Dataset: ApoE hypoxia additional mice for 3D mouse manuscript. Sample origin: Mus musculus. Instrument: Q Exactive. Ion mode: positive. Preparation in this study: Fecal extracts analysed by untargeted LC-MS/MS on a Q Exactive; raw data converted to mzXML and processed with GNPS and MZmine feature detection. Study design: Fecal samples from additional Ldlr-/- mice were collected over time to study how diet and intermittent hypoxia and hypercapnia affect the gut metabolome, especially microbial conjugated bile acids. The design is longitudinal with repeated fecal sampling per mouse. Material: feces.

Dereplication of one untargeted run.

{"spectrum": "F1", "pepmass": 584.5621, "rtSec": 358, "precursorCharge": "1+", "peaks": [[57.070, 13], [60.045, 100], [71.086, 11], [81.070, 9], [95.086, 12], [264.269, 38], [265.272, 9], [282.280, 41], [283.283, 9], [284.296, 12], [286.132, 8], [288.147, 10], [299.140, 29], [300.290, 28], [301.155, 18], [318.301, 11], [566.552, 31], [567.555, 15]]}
C36H74NO4+; most likely C36H73NO4 as [M+H]+. No structure assigned. Estimated probability 0.99.
Annotated peaks: 566.552 = C36H72NO3+; 318.301 = C18H40NO3+; 300.290 = C18H38NO2+; 284.296 = C18H38NO+; 282.280 = C18H36NO+; 264.269 = C18H34N+; 95.086 = C7H11+; 81.070 = C6H9+; 71.086 = C5H11+; 60.045 = C2H6NO+; 57.070 = C4H9+

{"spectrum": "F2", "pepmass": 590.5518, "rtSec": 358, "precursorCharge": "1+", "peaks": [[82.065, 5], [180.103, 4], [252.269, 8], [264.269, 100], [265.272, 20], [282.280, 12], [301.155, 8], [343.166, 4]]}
Level 3: Cer 18:1;O2/20:2 | C38H71NO3 | [M+H]+.
Annotated peaks: 282.280 = C18H36NO+; 264.269 = C18H34N+; 252.269 = C17H34N+; 82.065 = C5H8N+

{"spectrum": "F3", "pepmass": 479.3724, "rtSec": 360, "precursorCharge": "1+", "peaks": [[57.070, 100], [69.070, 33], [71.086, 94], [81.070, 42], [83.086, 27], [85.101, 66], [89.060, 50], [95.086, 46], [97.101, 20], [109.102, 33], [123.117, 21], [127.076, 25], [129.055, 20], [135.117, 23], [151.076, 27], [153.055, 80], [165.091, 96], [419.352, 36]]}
Tentative composition C29H51O5+. Estimated probability 0.78.
Annotated peaks: 419.352 = C27H47O3+; 165.091 = C10H13O2+; 153.055 = C8H9O3+; 151.076 = C9H11O2+; 135.117 = C10H15+; 129.055 = C6H9O3+; 127.076 = C7H11O2+; 123.117 = C9H15+; 109.102 = C8H13+; 97.101 = C7H13+; 95.086 = C7H11+; 85.101 = C6H13+; 83.086 = C6H11+; 81.070 = C6H9+; 71.086 = C5H11+; 69.070 = C5H9+; 57.070 = C4H9+

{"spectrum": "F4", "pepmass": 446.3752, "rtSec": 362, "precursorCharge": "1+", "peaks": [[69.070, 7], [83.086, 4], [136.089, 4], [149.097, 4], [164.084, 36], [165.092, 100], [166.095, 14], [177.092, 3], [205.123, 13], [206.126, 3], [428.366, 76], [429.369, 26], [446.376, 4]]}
Level 4: C27H47N3O2 | [M+H]+.
Annotated peaks: 446.376 = C27H48N3O2+ precursor; 428.366 = C27H46N3O+; 205.123 = C13H17O2+; 165.092 = C10H13O2+; 164.084 = C10H12O2+•; 149.097 = C10H13O+; 83.086 = C6H11+; 69.070 = C5H9+

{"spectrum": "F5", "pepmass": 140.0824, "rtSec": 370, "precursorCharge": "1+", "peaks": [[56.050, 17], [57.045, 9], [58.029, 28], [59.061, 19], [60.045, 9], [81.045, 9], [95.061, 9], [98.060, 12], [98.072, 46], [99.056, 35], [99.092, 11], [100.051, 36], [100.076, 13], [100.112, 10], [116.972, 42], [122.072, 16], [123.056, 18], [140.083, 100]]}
Ion formula C6H10N3O+; adduct and structure open. Estimated probability 0.96.
Annotated peaks: 140.083 = C6H10N3O+ precursor; 123.056 = C6H7N2O+; 122.072 = C6H8N3+; 100.076 = C5H10NO+; 100.051 = C3H6N3O+; 99.056 = C4H7N2O+; 98.072 = C4H8N3+; 98.060 = C5H8NO+; 95.061 = C5H7N2+; 81.045 = C4H5N2+; 60.045 = C2H6NO+; 59.061 = C2H7N2+; 58.029 = C2H4NO+; 57.045 = C2H5N2+; 56.050 = C3H6N+

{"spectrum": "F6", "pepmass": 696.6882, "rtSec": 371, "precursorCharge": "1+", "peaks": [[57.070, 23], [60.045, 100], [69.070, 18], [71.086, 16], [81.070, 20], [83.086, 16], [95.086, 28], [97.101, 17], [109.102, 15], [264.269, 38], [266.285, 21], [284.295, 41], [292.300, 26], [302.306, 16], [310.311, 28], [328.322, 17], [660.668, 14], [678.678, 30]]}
C44H90NO4+; most likely C44H89NO4 as [M+H]+. No structure assigned. Estimated probability 0.99.
Annotated peaks: 678.678 = C44H88NO3+; 660.668 = C44H86NO2+; 328.322 = C20H42NO2+; 310.311 = C20H40NO+; 302.306 = C18H40NO2+; 292.300 = C20H38N+; 284.295 = C18H38NO+; 266.285 = C18H36N+; 264.269 = C18H34N+; 109.102 = C8H13+; 97.101 = C7H13+; 95.086 = C7H11+; 83.086 = C6H11+; 81.070 = C6H9+; 71.086 = C5H11+; 69.070 = C5H9+; 60.045 = C2H6NO+; 57.070 = C4H9+

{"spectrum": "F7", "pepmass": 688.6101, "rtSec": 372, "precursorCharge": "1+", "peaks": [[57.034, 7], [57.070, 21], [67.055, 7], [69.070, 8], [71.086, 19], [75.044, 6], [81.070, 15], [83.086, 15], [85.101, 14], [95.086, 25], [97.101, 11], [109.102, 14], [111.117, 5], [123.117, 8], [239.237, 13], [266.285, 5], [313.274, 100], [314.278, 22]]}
C40H82NO7+; most likely C40H78O7 as [M+NH4]+. No structure assigned. Likely class: Glycerolipids. Estimated probability 0.91.
Annotated peaks: 313.274 = C19H37O3+; 266.285 = C18H36N+; 239.237 = C16H31O+; 123.117 = C9H15+; 111.117 = C8H15+; 109.102 = C8H13+; 97.101 = C7H13+; 95.086 = C7H11+; 85.101 = C6H13+; 83.086 = C6H11+; 81.070 = C6H9+; 75.044 = C3H7O2+; 71.086 = C5H11+; 69.070 = C5H9+; 67.055 = C5H7+; 57.070 = C4H9+; 57.034 = C3H5O+
Possible structures for C40H78O7 [M+NH4]+ (probability): 0.06 CCCCCCCCCCCCCCCCCC(=O)OCC(O)COCC(O)COC(=O)CCCCCCCCCCCCCCC (in silico); 0.04 CCCCCCCCCCCCCCCCCC(=O)OCC(COC(=O)CCCCCCCCCCCCCCC)OCC(O)CO; 0.04 CCCCCCCCCCCCCCCCCC(=O)OCC(CO)OC(CO)COC(=O)CCCCCCCCCCCCCCC; 0.86 other

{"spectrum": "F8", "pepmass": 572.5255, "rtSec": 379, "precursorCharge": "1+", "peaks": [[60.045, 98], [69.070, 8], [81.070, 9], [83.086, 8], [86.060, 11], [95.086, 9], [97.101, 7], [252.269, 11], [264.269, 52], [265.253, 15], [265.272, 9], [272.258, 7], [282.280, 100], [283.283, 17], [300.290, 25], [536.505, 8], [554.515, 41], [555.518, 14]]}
Ion formula C34H70NO5+; adduct and structure open. Estimated probability 1.00.
Annotated peaks: 554.515 = C34H68NO4+; 536.505 = C34H66NO3+; 300.290 = C18H38NO2+; 282.280 = C18H36NO+; 272.258 = C16H34NO2+; 265.253 = C18H33O+; 264.269 = C18H34N+; 252.269 = C17H34N+; 97.101 = C7H13+; 95.086 = C7H11+; 86.060 = C4H8NO+; 83.086 = C6H11+; 81.070 = C6H9+; 69.070 = C5H9+; 60.045 = C2H6NO+
